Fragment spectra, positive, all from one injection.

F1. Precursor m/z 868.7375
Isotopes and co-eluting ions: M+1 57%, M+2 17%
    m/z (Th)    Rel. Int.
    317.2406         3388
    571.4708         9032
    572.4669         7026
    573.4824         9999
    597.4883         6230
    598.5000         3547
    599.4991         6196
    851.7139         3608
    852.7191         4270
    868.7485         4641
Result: The ion is C55H98NO6+. Class: Glycerolipids. RT 7.6 min. CE 20.
Peak formulas, by exact mass: 571.4708 = C37H63O4+; 572.4669 = C36H62NO4+; 597.4883 = C39H65O4+; 851.7139 = C55H95O6+ loss of NH3; 852.7191 = C54H94NO6+ loss of CH4; 868.7485 = C55H98NO6+ (precursor)

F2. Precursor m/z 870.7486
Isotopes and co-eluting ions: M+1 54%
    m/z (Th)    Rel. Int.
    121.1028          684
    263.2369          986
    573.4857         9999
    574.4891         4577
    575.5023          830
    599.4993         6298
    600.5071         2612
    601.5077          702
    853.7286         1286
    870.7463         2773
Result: The ion is C55H100NO6+. Class: Glycerolipids. RT 7.9 min. CE 20.
Peak formulas, by exact mass: 121.1028 = C9H13+; 263.2369 = C18H31O+; 573.4857 = C37H65O4+; 575.5023 = C37H67O4+; 600.5071 = C38H66NO4+; 853.7286 = C55H97O6+ loss of NH3

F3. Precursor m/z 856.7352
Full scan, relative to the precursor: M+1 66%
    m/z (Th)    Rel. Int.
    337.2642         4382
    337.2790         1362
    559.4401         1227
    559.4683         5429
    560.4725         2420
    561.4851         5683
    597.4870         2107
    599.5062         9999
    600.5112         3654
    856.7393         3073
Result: The ion is C54H98NO6+. Class: Glycerolipids. RT 7.8 min. CE 20.
Peak formulas, by exact mass: 559.4401 = C35H59O5+; 597.4870 = C39H65O4+; 599.5062 = C39H67O4+; 856.7393 = C54H98NO6+ (precursor)

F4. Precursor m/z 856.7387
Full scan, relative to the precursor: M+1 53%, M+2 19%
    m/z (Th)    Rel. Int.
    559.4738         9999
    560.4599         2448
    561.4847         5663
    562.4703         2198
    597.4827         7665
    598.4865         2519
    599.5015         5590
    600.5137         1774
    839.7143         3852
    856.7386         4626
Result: The ion is C54H98NO6+. Class: Glycerolipids. RT 7.7 min. CE 20.
Peak formulas, by exact mass: 559.4738 = C36H63O4+; 599.5015 = C39H67O4+; 839.7143 = C54H95O6+ loss of NH3; 856.7386 = C54H98NO6+ (precursor)

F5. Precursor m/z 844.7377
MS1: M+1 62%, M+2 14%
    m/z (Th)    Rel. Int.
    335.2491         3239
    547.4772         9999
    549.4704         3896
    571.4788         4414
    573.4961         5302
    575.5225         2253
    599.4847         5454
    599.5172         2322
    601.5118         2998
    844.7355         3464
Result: The ion is C53H98NO6+. Class: Glycerolipids. RT 7.9 min. CE 20.
Peak formulas, by exact mass: 547.4772 = C35H63O4+; 571.4788 = C37H63O4+; 573.4961 = C37H65O4+; 575.5225 = C34H71O6+; 844.7355 = C53H98NO6+ (precursor)

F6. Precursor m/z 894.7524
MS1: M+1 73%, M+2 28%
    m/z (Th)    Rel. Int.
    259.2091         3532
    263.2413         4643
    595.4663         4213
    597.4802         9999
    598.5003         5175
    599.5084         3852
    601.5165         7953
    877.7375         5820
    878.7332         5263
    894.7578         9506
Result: The ion is C57H100NO6+. Class: Glycerolipids. RT 7.6 min. CE 20.
Peak formulas, by exact mass: 259.2091 = C18H27O+; 599.5084 = C39H67O4+; 601.5165 = C39H69O4+; 877.7375 = C57H97O6+ loss of NH3; 878.7332 = C56H96NO6+ loss of CH4; 894.7578 = C57H100NO6+ (precursor)

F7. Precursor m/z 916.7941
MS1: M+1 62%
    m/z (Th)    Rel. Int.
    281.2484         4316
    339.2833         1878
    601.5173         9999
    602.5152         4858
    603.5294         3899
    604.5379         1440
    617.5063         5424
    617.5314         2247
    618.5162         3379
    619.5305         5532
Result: The ion is C57H106NO7+. Class: Glycerolipids. RT 7.7 min. CE 20.
Peak formulas, by exact mass: 281.2484 = C18H33O2+; 601.5173 = C39H69O4+; 602.5152 = C38H68NO4+; 604.5379 = C38H70NO4+; 618.5162 = C38H68NO5+; 619.5305 = C39H71O5+

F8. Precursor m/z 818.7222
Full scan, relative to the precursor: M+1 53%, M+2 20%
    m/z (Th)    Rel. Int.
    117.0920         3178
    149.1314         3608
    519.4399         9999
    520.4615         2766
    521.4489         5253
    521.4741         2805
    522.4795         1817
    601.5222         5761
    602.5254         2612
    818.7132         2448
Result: The ion is C51H96NO6+. Class: Glycerolipids. RT 7.8 min. CE 20.
Peak formulas, by exact mass: 117.0920 = C6H13O2+; 519.4399 = C33H59O4+; 520.4615 = C29H62NO6+; 601.5222 = C39H69O4+

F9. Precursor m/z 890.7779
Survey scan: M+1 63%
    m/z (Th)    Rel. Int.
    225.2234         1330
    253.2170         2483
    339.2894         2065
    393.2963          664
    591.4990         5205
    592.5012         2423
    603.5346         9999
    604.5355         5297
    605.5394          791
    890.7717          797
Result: The ion is C55H104NO7+. Class: Glycerolipids. RT 7.6 min. CE 20.
Peak formulas, by exact mass: 225.2234 = C15H29O+; 253.2170 = C16H29O2+; 339.2894 = C21H39O3+; 591.4990 = C37H67O5+; 603.5346 = C39H71O4+; 604.5355 = C38H70NO4+

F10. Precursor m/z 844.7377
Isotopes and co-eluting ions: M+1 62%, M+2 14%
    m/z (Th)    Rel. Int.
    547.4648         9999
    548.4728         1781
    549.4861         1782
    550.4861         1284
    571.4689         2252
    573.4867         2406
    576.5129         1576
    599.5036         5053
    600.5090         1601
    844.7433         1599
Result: The ion is C53H98NO6+. Class: Glycerolipids. RT 7.9 min. CE 20.
Peak formulas, by exact mass: 548.4728 = C34H62NO4+; 549.4861 = C35H65O4+; 550.4861 = C34H64NO4+; 573.4867 = C37H65O4+; 599.5036 = C39H67O4+; 844.7433 = C53H98NO6+ (precursor)

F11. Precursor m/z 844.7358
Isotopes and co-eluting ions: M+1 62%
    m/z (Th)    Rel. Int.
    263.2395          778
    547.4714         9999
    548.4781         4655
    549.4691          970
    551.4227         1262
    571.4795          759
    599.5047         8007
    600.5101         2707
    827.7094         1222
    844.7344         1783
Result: [M+NH4]+ of TG 50:4, C53H94O6 (rule-based lipid annotation). RT 7.8 min. CE 20.
Peak formulas, by exact mass: 263.2395 = C18H31O+; 547.4714 = C35H63O4+; 571.4795 = C37H63O4+; 599.5047 = C39H67O4+; 827.7094 = C53H95O6+ loss of NH3; 844.7344 = C53H98NO6+ (precursor)

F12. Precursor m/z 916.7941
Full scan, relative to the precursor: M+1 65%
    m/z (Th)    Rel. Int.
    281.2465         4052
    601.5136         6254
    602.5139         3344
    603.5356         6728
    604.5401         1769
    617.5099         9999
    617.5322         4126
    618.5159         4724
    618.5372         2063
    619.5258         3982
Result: The ion is C57H106NO7+. Class: Glycerolipids. RT 7.6 min. CE 20.
Peak formulas, by exact mass: 281.2465 = C18H33O2+; 602.5139 = C38H68NO4+; 603.5356 = C39H71O4+

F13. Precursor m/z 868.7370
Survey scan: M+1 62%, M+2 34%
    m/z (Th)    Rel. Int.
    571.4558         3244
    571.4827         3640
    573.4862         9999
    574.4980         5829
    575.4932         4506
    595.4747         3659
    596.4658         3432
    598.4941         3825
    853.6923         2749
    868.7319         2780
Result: The ion is C55H98NO6+. Class: Glycerolipids. RT 7.7 min. CE 20.
Peak formulas, by exact mass: 573.4862 = C37H65O4+; 595.4747 = C39H63O4+; 596.4658 = C38H62NO4+

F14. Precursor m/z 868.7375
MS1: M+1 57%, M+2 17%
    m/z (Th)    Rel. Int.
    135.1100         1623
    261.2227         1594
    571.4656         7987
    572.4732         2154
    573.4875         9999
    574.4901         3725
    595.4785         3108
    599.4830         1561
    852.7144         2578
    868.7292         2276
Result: The ion is C55H98NO6+. Class: Glycerolipids. RT 7.6 min. CE 20.
Peak formulas, by exact mass: 261.2227 = C18H29O+; 572.4732 = C36H62NO4+; 573.4875 = C37H65O4+; 595.4785 = C39H63O4+; 852.7144 = C54H94NO6+ loss of CH4

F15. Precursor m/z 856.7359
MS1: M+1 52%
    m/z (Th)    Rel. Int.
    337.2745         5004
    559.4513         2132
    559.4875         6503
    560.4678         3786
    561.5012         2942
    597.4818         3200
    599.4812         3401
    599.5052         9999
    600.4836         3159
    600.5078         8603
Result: The ion is C54H98NO6+. Class: Glycerolipids. RT 7.8 min. CE 20.
Peak formulas, by exact mass: 337.2745 = C21H37O3+; 560.4678 = C35H62NO4+; 599.5052 = C39H67O4+

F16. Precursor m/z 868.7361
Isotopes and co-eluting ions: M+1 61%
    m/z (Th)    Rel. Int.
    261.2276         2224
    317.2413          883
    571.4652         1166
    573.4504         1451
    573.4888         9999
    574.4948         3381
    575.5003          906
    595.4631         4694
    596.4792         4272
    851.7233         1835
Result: The ion is C55H98NO6+. Class: Glycerolipids. RT 7.7 min. CE 20.
Peak formulas, by exact mass: 573.4504 = C36H61O5+; 573.4888 = C37H65O4+; 851.7233 = C55H95O6+ loss of NH3

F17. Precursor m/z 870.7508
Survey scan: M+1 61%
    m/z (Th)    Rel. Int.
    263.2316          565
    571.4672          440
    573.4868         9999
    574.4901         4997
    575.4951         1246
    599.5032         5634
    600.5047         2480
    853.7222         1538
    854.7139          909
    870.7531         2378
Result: The ion is C55H100NO6+. Class: Glycerolipids. RT 7.9 min. CE 20.
Peak formulas, by exact mass: 573.4868 = C37H65O4+; 599.5032 = C39H67O4+; 870.7531 = C55H100NO6+ (precursor)

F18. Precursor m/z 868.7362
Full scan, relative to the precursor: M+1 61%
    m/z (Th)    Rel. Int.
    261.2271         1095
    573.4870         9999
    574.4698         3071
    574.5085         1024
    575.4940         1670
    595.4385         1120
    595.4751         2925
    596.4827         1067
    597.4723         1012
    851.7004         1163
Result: Level 3: TG 52:6 | C55H94O6 | [M+NH4]+. RT 7.7 min. CE 20.
Peak formulas, by exact mass: 573.4870 = C37H65O4+; 574.5085 = C33H68NO6+; 595.4751 = C39H63O4+

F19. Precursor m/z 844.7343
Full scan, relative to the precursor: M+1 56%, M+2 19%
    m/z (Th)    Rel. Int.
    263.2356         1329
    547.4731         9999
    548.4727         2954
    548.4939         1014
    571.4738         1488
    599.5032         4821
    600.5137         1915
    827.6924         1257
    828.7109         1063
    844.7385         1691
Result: The ion is C53H98NO6+. Class: Glycerolipids. RT 7.8 min. CE 20.
Peak formulas, by exact mass: 547.4731 = C35H63O4+; 548.4727 = C34H62NO4+; 548.4939 = C31H66NO6+; 571.4738 = C37H63O4+; 599.5032 = C39H67O4+; 828.7109 = C52H94NO6+ loss of CH4; 844.7385 = C53H98NO6+ (precursor)

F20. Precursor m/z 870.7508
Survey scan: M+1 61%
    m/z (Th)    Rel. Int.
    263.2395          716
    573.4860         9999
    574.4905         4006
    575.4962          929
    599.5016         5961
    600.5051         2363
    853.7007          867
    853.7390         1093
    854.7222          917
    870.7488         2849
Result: The ion is C55H100NO6+. Class: Glycerolipids. RT 7.9 min. CE 20.
Peak formulas, by exact mass: 263.2395 = C18H31O+; 573.4860 = C37H65O4+; 599.5016 = C39H67O4+; 853.7390 = C55H97O6+ loss of NH3; 854.7222 = C54H96NO6+ loss of CH4; 870.7488 = C55H100NO6+ (precursor)

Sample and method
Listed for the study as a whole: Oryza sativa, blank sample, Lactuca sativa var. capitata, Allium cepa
Acquired on: Waters Xevo G2 Q-Tof
This injection: tissue: flower bud, flower; organism: Glehnia littoralis
Data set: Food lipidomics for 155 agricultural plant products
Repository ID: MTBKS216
